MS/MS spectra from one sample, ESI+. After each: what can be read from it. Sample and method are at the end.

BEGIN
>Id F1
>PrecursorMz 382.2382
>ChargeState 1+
Mz 67.0540 Int 8 (C5H7+)
Mz 74.0962 Int 9 (C4H12N+)
Mz 91.0540 Int 13 (C7H7+)
Mz 119.0853 Int 8 (C9H11+)
Mz 128.1068 Int 7 (C7H14NO+)
Mz 131.0490 Int 22 (C9H7O+)
Mz 133.1010 Int 14 (C10H13+)
Mz 135.0439 Int 100 (C8H7O2+)
Mz 135.1168 Int 17 (C10H15+)
Mz 159.1166 Int 8 (C12H15+)
Mz 161.0596 Int 34 (C10H9O2+)
Mz 185.0598 Int 9 (C12H9O2+ loss of C12H23NO)
Mz 187.0756 Int 11 (C12H11O2+ loss of C12H21NO)
Mz 241.1228 Int 7 (C16H17O2+ loss of C8H15NO)
END
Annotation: Composition C24H32NO3+; not identified further. Likely class: Benzodioxoles. Retention time: 12.9 min.

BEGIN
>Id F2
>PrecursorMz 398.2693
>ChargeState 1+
Mz 67.0540 Int 6 (C5H7+)
Mz 95.0853 Int 4 (C7H11+)
Mz 100.1119 Int 4 (C6H14N+)
Mz 115.9638 Int 7
Mz 123.0438 Int 6 (C7H7O2+)
Mz 131.0490 Int 11 (C9H7O+)
Mz 135.0439 Int 100 (C8H7O2+)
Mz 149.0595 Int 5 (C9H9O2+)
Mz 161.0595 Int 11 (C10H9O2+)
Mz 175.0754 Int 6 (C11H11O2+)
Mz 187.0755 Int 7 (C12H11O2+)
END
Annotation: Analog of guineensine (CC(C)CNC(=O)C=CC=CCCCCCCC=Cc1ccc2c(c1)OCO2); mass difference +14.0157, +CH2. Formula C25H35NO3, [M+H]+. Most simply one more CH2 (methylated form or homolog), position undetermined. Treat the relationship as a lead only. Retention time: 13.8 min.

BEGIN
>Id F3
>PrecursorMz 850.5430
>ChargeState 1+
Mz 93.0698 Int 15 (C7H9+)
Mz 95.0854 Int 39 (C7H11+)
Mz 107.0856 Int 8 (C8H11+)
Mz 109.1010 Int 20 (C8H13+)
Mz 119.0854 Int 6 (C9H11+)
Mz 121.1012 Int 16 (C9H13+)
Mz 123.1168 Int 10 (C9H15+)
Mz 133.1010 Int 10 (C10H13+)
Mz 135.1164 Int 11 (C10H15+)
Mz 161.1329 Int 7 (C12H17+)
Mz 573.4900 Int 100 (C40H63NO+•)
Mz 582.2485 Int 7
Mz 612.2664 Int 11
Mz 746.3447 Int 8
END
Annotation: Composition C43H81NO13P+; not identified further. Likely class: Glycerophospholipids. Retention time: 13.0 min.

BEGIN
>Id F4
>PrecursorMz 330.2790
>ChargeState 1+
Mz 67.0539 Int 20 (C5H7+)
Mz 70.0649 Int 24 (C4H8N+)
Mz 72.0805 Int 40 (C4H10N+)
Mz 79.0540 Int 25 (C6H7+)
Mz 81.0696 Int 21 (C6H9+)
Mz 91.0539 Int 11 (C7H7+)
Mz 93.0696 Int 19 (C7H9+)
Mz 95.0853 Int 13 (C7H11+)
Mz 98.0598 Int 100 (C5H8NO+)
Mz 107.0856 Int 12 (C8H11+)
Mz 119.0850 Int 12 (C9H11+)
Mz 121.1008 Int 12 (C9H13+)
Mz 126.0912 Int 21 (C7H12NO+)
Mz 133.1009 Int 10 (C10H13+ loss of C12H23NO)
END
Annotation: Composition C22H36NO+; not identified further. Likely class: Pyrrolidines. Retention time: 14.9 min.

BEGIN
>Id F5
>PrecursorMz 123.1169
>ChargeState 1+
Mz 53.0385 Int 8 (C4H5+ loss of C5H10)
Mz 55.0541 Int 17 (C4H7+ loss of C5H8)
Mz 56.9647 Int 9
Mz 57.0699 Int 5 (C4H9+ loss of C5H6)
Mz 65.0384 Int 4 (C5H5+ loss of C4H10)
Mz 67.0541 Int 21 (C5H7+ loss of C4H8)
Mz 79.0541 Int 38 (C6H7+ loss of C3H8)
Mz 81.0697 Int 100 (C6H9+ loss of C3H6)
Mz 82.0650 Int 19
Mz 95.0854 Int 11 (C7H11+ loss of C2H4)
END
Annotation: Composition C9H15+; not identified further. Retention time: 12.6 min.

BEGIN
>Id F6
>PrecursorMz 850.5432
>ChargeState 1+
Mz 93.0696 Int 21 (C7H9+)
Mz 95.0853 Int 39 (C7H11+)
Mz 97.1010 Int 7 (C7H13+)
Mz 107.0854 Int 10 (C8H11+)
Mz 109.1009 Int 22 (C8H13+)
Mz 121.1010 Int 21 (C9H13+)
Mz 123.1167 Int 14 (C9H15+)
Mz 131.0856 Int 8 (C10H11+)
Mz 133.1011 Int 10 (C10H13+)
Mz 135.1169 Int 14 (C10H15+)
Mz 261.2225 Int 11
Mz 313.2737 Int 12 (C19H37O3+)
Mz 573.4884 Int 100 (C37H65O4+)
Mz 575.5001 Int 7
END
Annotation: [M+NH4]+ of PI 34:3, C43H77O13P (rule-based lipid annotation). Only the total of carbons and double bonds is known. Retention time: 13.4 min.

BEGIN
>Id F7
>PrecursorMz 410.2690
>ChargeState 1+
Mz 70.0649 Int 8 (C4H8N+)
Mz 72.0806 Int 22 (C4H10N+)
Mz 81.0698 Int 6 (C6H9+)
Mz 84.0806 Int 40 (C5H10N+)
Mz 89.0593 Int 11
Mz 98.0598 Int 33 (C5H8NO+)
Mz 126.0915 Int 6 (C7H12NO+)
Mz 131.0492 Int 9 (C9H7O+)
Mz 133.0859 Int 4
Mz 135.0440 Int 100 (C8H7O2+)
Mz 161.0598 Int 19 (C10H9O2+)
Mz 175.0755 Int 5 (C11H11O2+)
Mz 288.2335 Int 5
Mz 410.2705 Int 7 (precursor)
END
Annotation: Likely formula C26H35NO3 ([M+H]+, ion C26H36NO3+). Likely class: Benzodioxoles. Retention time: 14.5 min.
Possible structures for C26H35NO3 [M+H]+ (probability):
- O=C(C=CC=CCCCCCCCCC=Cc1ccc2c(c1)OCO2)N1CCCC1 (in silico), p=0.21
- other, p=0.79

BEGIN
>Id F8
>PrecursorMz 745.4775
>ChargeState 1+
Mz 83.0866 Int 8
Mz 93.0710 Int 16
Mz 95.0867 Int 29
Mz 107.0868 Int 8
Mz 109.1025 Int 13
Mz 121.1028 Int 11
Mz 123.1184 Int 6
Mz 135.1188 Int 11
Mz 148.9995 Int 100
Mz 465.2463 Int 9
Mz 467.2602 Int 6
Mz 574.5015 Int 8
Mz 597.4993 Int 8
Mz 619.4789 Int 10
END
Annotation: Composition C41H71NaO8P+; not identified further. Another ion of the same compound would help confirm this. Retention time: 15.8 min.

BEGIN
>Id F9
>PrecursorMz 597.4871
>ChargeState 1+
Mz 79.0545 Int 46 (C6H7+)
Mz 81.0702 Int 100 (C6H9+)
Mz 83.0858 Int 12 (C6H11+)
Mz 91.0546 Int 30 (C7H7+)
Mz 93.0702 Int 69 (C7H9+)
Mz 95.0859 Int 84 (C7H11+)
Mz 105.0703 Int 22 (C8H9+)
Mz 107.0859 Int 33 (C8H11+)
Mz 109.1017 Int 40 (C8H13+)
Mz 119.0861 Int 15 (C9H11+)
Mz 121.1017 Int 42 (C9H13+)
Mz 123.1173 Int 16 (C9H15+)
Mz 133.1022 Int 16
Mz 135.1178 Int 27
END
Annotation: Tentative composition C39H65O4+. Retention time: 16.4 min.

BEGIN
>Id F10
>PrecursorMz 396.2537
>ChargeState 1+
Mz 69.0697 Int 18 (C5H9+)
Mz 84.0806 Int 9 (C5H10N+)
Mz 86.0962 Int 36 (C5H12N+)
Mz 89.0591 Int 6
Mz 98.0963 Int 41 (C6H12N+)
Mz 107.0850 Int 6 (C8H11+)
Mz 112.0757 Int 38 (C6H10NO+)
Mz 115.9641 Int 10
Mz 131.0489 Int 12 (C9H7O+)
Mz 135.0441 Int 100 (C8H7O2+)
Mz 140.1068 Int 6 (C8H14NO+)
Mz 161.0600 Int 17 (C10H9O2+)
Mz 187.0754 Int 9 (C12H11O2+)
Mz 396.2549 Int 8 (precursor)
END
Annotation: Tentative: Piperchabamide c (C25H33NO3, [M+H]+), O=C(C=CC=CCCCCCCC=Cc1ccc2c(c1)OCO2)N1CCCCC1, or a close isomer. Branching and double-bond position are not determined by this spectrum. Compound class: Benzodioxoles. Retention time: 14.0 min.

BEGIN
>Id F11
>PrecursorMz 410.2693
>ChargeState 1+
Mz 67.0539 Int 8 (C5H7+)
Mz 81.0696 Int 7 (C6H9+)
Mz 86.0960 Int 19 (C5H12N+)
Mz 89.0595 Int 7
Mz 95.0851 Int 7 (C7H11+)
Mz 107.0488 Int 10 (C7H7O+)
Mz 131.0490 Int 24 (C9H7O+)
Mz 135.0439 Int 34 (C8H7O2+)
Mz 149.0592 Int 8 (C9H9O2+)
Mz 161.0596 Int 100 (C10H9O2+)
Mz 173.0599 Int 16 (C11H9O2+)
Mz 175.0756 Int 10 (C11H11O2+)
Mz 185.0598 Int 10 (C12H9O2+)
Mz 187.0754 Int 18 (C12H11O2+)
END
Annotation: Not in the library, but it fragments like guineensine (CC(C)CNC(=O)C=CC=CCCCCCCC=Cc1ccc2c(c1)OCO2) offset by +26.0157 = +C2H2. So [M+H]+ of C26H35NO3. Treat the relationship as a lead only. Retention time: 13.9 min.

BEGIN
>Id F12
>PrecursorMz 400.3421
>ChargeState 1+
Mz 70.0648 Int 11 (C4H8N+)
Mz 71.0849 Int 4 (C5H11+)
Mz 73.0282 Int 69 (C3H5O2+)
Mz 81.0697 Int 4 (C6H9+)
Mz 85.1010 Int 4 (C6H13+)
Mz 88.0754 Int 12 (C4H10NO+)
Mz 95.0853 Int 4 (C7H11+)
Mz 116.0704 Int 100 (C5H10NO2+)
Mz 117.9597 Int 7
Mz 134.0810 Int 33 (C5H12NO3+)
Mz 311.2953 Int 31
END
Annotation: Composition C23H46NO4+; not identified further. Likely class: Fatty Acyls. Retention time: 13.0 min.

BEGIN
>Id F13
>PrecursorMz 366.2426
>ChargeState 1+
Mz 68.0491 Int 16 (C4H6N+)
Mz 69.0695 Int 4 (C5H9+)
Mz 70.0648 Int 8 (C4H8N+)
Mz 81.0695 Int 13 (C6H9+)
Mz 89.0594 Int 9
Mz 95.0852 Int 31 (C7H11+)
Mz 96.0441 Int 100 (C5H6NO+)
Mz 107.0851 Int 5 (C8H11+)
Mz 121.0645 Int 12 (C8H9O+)
Mz 161.0595 Int 33 (C10H9O2+)
Mz 175.1111 Int 5 (C12H15O+ loss of C12H17NO)
Mz 192.1381 Int 26 (C12H18NO+ loss of C12H14O)
Mz 213.1274 Int 16 (C15H17O+ loss of C9H15NO)
Mz 230.1178 Int 27 (C14H16NO2+ loss of C10H16)
END
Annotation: Tentative composition C24H32NO2+. Retention time: 12.8 min.

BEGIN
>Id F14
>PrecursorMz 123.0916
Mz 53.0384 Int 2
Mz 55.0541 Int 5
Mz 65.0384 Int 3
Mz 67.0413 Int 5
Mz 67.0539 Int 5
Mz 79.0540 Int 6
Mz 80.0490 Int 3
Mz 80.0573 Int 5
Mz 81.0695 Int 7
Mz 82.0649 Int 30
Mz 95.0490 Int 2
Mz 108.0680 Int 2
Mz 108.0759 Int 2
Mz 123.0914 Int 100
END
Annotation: Not annotated. Retention time: 14.8 min.

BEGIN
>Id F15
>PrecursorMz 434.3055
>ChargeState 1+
Mz 68.0491 Int 19 (C4H6N+)
Mz 70.0648 Int 12 (C4H8N+)
Mz 95.0852 Int 14 (C7H11+)
Mz 96.0439 Int 73 (C5H6NO+)
Mz 107.0850 Int 12 (C8H11+)
Mz 109.1010 Int 12 (C8H13+)
Mz 121.0643 Int 52 (C8H9O+)
Mz 121.1008 Int 13 (C9H13+)
Mz 124.0752 Int 27 (C7H10NO+)
Mz 161.0592 Int 65 (C10H9O2+)
Mz 161.0955 Int 12 (C11H13O+)
Mz 188.1068 Int 35 (C12H14NO+)
Mz 204.1377 Int 14 (C13H18NO+)
Mz 230.1176 Int 100 (C14H16NO2+)
END
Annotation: Precursor ion composition C29H40NO2+; no structure assigned. Retention time: 15.1 min.

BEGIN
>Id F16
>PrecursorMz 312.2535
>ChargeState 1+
Mz 67.0540 Int 83 (C5H7+)
Mz 71.0489 Int 4 (C4H7O+)
Mz 81.0696 Int 65 (C6H9+)
Mz 83.0853 Int 5 (C6H11+)
Mz 95.0855 Int 7 (C7H11+)
Mz 109.1010 Int 100 (C8H13+)
Mz 111.0803 Int 5 (C7H11O+)
Mz 119.0853 Int 8 (C9H11+ loss of C9H23NO3)
Mz 155.1064 Int 20 (C9H15O2+ loss of C9H19NO)
Mz 173.1170 Int 4 (C9H17O3+ loss of C9H17N)
END
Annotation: Composition C18H34NO3+; not identified further. Retention time: 13.3 min.

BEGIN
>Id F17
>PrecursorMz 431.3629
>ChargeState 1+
Mz 105.0331 Int 8 (C7H5O+)
Mz 147.0917 Int 6 (C9H11N2+)
Mz 148.0755 Int 100 (C9H10NO+)
Mz 165.1021 Int 11 (C9H13N2O+)
Mz 167.0701 Int 7
Mz 220.0872 Int 5
Mz 309.3270 Int 11
Mz 310.3105 Int 5 (C20H40NO+ loss of C7H7NO)
END
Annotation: Likely formula C27H46N2O2 ([M+H]+, ion C27H47N2O2+). Likely class: Benzene and substituted derivatives. Retention time: 16.2 min.

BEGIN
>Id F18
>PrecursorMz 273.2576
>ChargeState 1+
Mz 67.0540 Int 30 (C5H7+)
Mz 69.0695 Int 39 (C5H9+)
Mz 81.0696 Int 99 (C6H9+ loss of C14H24)
Mz 93.0695 Int 47 (C7H9+ loss of C13H24)
Mz 95.0853 Int 100 (C7H11+ loss of C13H22)
Mz 105.0695 Int 30 (C8H9+ loss of C12H24)
Mz 107.0853 Int 69 (C8H11+ loss of C12H22)
Mz 109.1009 Int 69 (C8H13+ loss of C12H20)
Mz 119.0853 Int 31 (C9H11+ loss of C11H22)
Mz 121.1010 Int 58 (C9H13+ loss of C11H20)
Mz 123.1166 Int 41 (C9H15+ loss of C11H18)
Mz 135.1165 Int 28 (C10H15+ loss of C10H18)
Mz 149.1321 Int 31 (C11H17+ loss of C9H16)
Mz 161.1325 Int 25 (C12H17+ loss of C8H16)
END
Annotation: Composition C20H33+; not identified further. Retention time: 15.4 min.

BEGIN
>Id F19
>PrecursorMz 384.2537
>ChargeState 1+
Mz 67.0540 Int 5 (C5H7+)
Mz 72.0805 Int 8 (C4H10N+)
Mz 81.0694 Int 5 (C6H9+)
Mz 84.0805 Int 21 (C5H10N+)
Mz 86.0962 Int 5 (C5H12N+)
Mz 98.0597 Int 13 (C5H8NO+)
Mz 103.0539 Int 4 (C8H7+)
Mz 123.0441 Int 5 (C7H7O2+)
Mz 131.0490 Int 15 (C9H7O+)
Mz 135.0439 Int 100 (C8H7O2+)
Mz 145.0652 Int 4 (C10H9O+)
Mz 161.0594 Int 14 (C10H9O2+)
Mz 175.0759 Int 9 (C11H11O2+)
END
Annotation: Likely formula C24H33NO3 ([M+H]+, ion C24H34NO3+). Likely class: Benzodioxoles. Retention time: 13.7 min.
Possible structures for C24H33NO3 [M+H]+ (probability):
- O=C(C=CCCCCCCCCC=Cc1ccc2c(c1)OCO2)N1CCCC1 (in silico), p=0.16
- other, p=0.84

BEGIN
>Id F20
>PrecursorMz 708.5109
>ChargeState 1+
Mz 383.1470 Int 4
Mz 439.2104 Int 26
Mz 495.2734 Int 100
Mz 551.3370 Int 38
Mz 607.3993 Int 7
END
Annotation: No confident match or formula. Retention time: 16.0 min.

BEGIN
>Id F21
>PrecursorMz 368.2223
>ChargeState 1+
Mz 69.0701 Int 20 (C5H9+)
Mz 86.0967 Int 42 (C5H12N+)
Mz 91.0544 Int 6 (C7H7+)
Mz 95.0859 Int 7 (C7H11+)
Mz 96.0444 Int 5 (C5H6NO+)
Mz 98.0966 Int 9 (C6H12N+)
Mz 112.0762 Int 52 (C6H10NO+)
Mz 131.0496 Int 12 (C9H7O+)
Mz 135.0448 Int 100 (C8H7O2+)
Mz 140.1071 Int 7 (C8H14NO+)
Mz 161.0611 Int 8
Mz 185.0969 Int 6
Mz 210.1113 Int 9 (C11H16NO3+ loss of C12H14)
Mz 255.1388 Int 5
END
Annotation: Composition C23H30NO3+; not identified further. Likely class: Benzodioxoles. Retention time: 12.8 min.

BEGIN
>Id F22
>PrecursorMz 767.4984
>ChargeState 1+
Mz 86.0960 Int 24 (C5H12N+)
Mz 95.0855 Int 5 (C7H11+)
Mz 120.9355 Int 5
Mz 123.9550 Int 4
Mz 135.0439 Int 100 (C8H7O2+)
Mz 136.0081 Int 6
Mz 161.0592 Int 12 (C10H9O2+)
Mz 187.0764 Int 13
Mz 195.0028 Int 16
Mz 283.1705 Int 32
Mz 311.1643 Int 8 (C20H23O3+)
Mz 384.2543 Int 98 (C27H32N2+•)
Mz 440.1651 Int 8
Mz 610.2701 Int 8
END
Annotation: Composition C48H67N2O6+; not identified further. Likely class: Benzodioxoles. Retention time: 13.3 min.

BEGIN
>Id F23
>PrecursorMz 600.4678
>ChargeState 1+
Mz 79.0539 Int 4 (C6H7+)
Mz 81.0697 Int 14 (C6H9+)
Mz 87.0435 Int 7 (C4H7O2+)
Mz 89.0594 Int 100 (C4H9O2+)
Mz 93.0694 Int 5 (C7H9+)
Mz 95.0852 Int 12 (C7H11+)
Mz 109.1010 Int 5 (C8H13+)
Mz 121.1009 Int 4 (C9H13+)
Mz 133.0857 Int 49 (C6H13O3+)
Mz 147.1168 Int 4 (C11H15+)
Mz 177.1120 Int 6 (C8H17O4+)
END
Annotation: [M+NH4]+ of C30H62O10: Polidocanol, CCCCCCCCCCCCOCCOCCOCCOCCOCCOCCOCCOCCOCCO, or an isomer much like it. Likely class: Organooxygen compounds. Retention time: 14.7 min.
Possible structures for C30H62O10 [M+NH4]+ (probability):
- Polidocanol, CCCCCCCCCCCCOCCOCCOCCOCCOCCOCCOCCOCCOCCO, p=0.42
- other, p=0.58

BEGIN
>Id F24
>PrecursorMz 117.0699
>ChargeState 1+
Mz 55.0541 Int 4
Mz 91.0540 Int 100 (C7H7+ loss of C2H2)
Mz 115.0541 Int 98
Mz 117.0698 Int 58 (precursor)
END
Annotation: Composition C9H9+; not identified further. Retention time: 13.3 min.

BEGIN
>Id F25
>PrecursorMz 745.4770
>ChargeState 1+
Mz 83.0864 Int 7 (C6H11+)
Mz 93.0709 Int 15
Mz 95.0866 Int 24
Mz 105.0016 Int 12
Mz 107.0867 Int 8
Mz 109.1025 Int 12
Mz 121.1025 Int 11
Mz 123.1181 Int 6
Mz 148.9993 Int 100
Mz 465.2429 Int 7
Mz 467.2619 Int 7
Mz 574.5003 Int 10
Mz 597.4976 Int 6
Mz 619.4762 Int 9
END
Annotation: Composition C41H71NaO8P+; not identified further. Another ion of the same compound would help confirm this. Retention time: 16.7 min.

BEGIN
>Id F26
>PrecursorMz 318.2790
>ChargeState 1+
Mz 67.0540 Int 42 (C5H7+)
Mz 69.0696 Int 64 (C5H9+)
Mz 79.0540 Int 30 (C6H7+)
Mz 81.0332 Int 17 (C5H5O+)
Mz 81.0696 Int 35 (C6H9+)
Mz 84.0805 Int 25 (C5H10N+)
Mz 86.0961 Int 100 (C5H12N+)
Mz 93.0696 Int 29 (C7H9+)
Mz 95.0853 Int 30 (C7H11+)
Mz 107.0853 Int 18 (C8H11+)
Mz 109.1010 Int 19 (C8H13+)
Mz 112.0754 Int 95 (C6H10NO+)
Mz 121.1010 Int 49 (C9H13+ loss of C12H23NO)
Mz 318.2798 Int 47 (precursor)
END
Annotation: Composition C21H36NO+; not identified further. Likely class: Piperidines. Retention time: 15.3 min.

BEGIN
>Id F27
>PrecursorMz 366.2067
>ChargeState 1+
Mz 69.0698 Int 12 (C5H9+)
Mz 84.0807 Int 12 (C5H10N+)
Mz 86.0961 Int 5 (C5H12N+)
Mz 112.0756 Int 77 (C6H10NO+)
Mz 129.0697 Int 39 (C10H9+)
Mz 138.0913 Int 14 (C8H12NO+)
Mz 157.0646 Int 73 (C11H9O+)
Mz 164.1069 Int 10 (C10H14NO+)
Mz 178.1229 Int 7 (C11H16NO+ loss of C12H12O2)
Mz 179.1305 Int 26 (C11H17NO+•)
Mz 187.0753 Int 100 (C12H11O2+ loss of C11H17NO)
END
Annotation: Level 4: C23H28NO3+. Retention time: 12.3 min.

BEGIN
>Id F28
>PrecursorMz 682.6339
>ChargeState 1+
Mz 81.0694 Int 13 (C6H9+)
Mz 93.0694 Int 8 (C7H9+)
Mz 95.0852 Int 16 (C7H11+)
Mz 107.0851 Int 8 (C8H11+)
Mz 119.0851 Int 9 (C9H11+)
Mz 121.1006 Int 8 (C9H13+)
Mz 133.1007 Int 10 (C10H13+)
Mz 262.2526 Int 100 (C18H32N+)
Mz 263.2361 Int 12 (C18H31O+)
Mz 280.2635 Int 71 (C18H34NO+)
Mz 298.2741 Int 31 (C18H36NO2+)
Mz 496.2699 Int 7
Mz 497.2713 Int 10
Mz 646.6127 Int 8 (C42H80NO3+ loss of 2 H2O)
END
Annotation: Likely formula C42H83NO5 ([M+H]+, ion C42H84NO5+). Retention time: 16.9 min.

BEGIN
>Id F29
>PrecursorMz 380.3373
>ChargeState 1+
Mz 89.0594 Int 100
Mz 124.0755 Int 28
Mz 133.0858 Int 31
Mz 151.0964 Int 6 (C6H15O4+)
Mz 195.1228 Int 11 (C8H19O5+ loss of C12H27N)
END
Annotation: Composition C20H46NO5+; not identified further. Likely class: Organooxygen compounds. Retention time: 13.7 min.

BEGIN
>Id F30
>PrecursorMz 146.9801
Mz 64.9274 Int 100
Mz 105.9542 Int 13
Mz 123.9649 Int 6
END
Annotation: No annotation. Retention time: 15.9 min.

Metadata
Organism or sample type: Piper
Acquired on: Orbitrap ID-X
Preparation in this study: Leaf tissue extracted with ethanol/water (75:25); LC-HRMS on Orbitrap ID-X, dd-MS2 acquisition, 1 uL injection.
Material: leaf
Extract: ethanol/water 75:25
Method: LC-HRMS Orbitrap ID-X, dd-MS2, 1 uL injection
Title: Piper Plants LC-HRMS Screening
Accession: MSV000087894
